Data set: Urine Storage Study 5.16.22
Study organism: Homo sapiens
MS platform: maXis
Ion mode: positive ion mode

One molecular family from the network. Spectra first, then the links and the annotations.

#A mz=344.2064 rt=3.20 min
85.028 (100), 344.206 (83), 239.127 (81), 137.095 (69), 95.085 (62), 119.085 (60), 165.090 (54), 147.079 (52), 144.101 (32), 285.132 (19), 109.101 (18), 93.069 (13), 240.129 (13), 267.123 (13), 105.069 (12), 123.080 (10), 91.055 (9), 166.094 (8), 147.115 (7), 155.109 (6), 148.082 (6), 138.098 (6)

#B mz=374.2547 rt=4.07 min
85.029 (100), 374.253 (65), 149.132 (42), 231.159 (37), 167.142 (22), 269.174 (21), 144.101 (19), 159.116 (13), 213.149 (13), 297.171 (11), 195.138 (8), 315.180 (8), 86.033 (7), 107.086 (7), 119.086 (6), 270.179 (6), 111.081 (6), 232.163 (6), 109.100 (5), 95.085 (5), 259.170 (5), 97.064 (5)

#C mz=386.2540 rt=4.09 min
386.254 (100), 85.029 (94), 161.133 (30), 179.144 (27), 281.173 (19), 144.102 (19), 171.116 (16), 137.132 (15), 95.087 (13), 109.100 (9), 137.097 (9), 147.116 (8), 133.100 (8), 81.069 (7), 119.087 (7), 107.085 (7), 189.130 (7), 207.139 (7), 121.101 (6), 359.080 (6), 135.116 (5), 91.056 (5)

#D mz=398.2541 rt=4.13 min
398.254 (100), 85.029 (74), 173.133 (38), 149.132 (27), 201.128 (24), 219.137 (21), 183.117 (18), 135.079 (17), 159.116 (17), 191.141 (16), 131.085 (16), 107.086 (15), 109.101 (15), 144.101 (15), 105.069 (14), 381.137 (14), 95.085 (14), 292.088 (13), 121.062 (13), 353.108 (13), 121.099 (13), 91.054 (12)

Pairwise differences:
D - C: 12.000 (+C)
C - B: 11.999 (+C)
C - A: 42.048 (+C3H6)

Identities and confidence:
D: CAR 14:3;O2, C21H35NO6, [M+H]+; acylcarnitine by its class-specific fragments.
C: [M+H]+ of CAR 13:2;O2, C20H35NO6 (rule-based lipid annotation).
B: Assigned ions: 269.174 C15H25O4+, 231.159 C12H23O4+, 213.149 C12H21O3+, 167.142 C11H19O+, 149.132 C11H17+, 85.029 C4H5O2+. acylcarnitine; CAR 12:1;O2; C19H35NO6; [M+H]+. The places of the oxygens and of any double bond are not determined.
A: Fragment formulas: 239.127 C13H19O4+, 137.095 C9H13O+, 95.085 C7H11+, 85.028 C4H5O2+. Level 3: CAR 10:2;O2 | C17H29NO6 | [M+H]+.
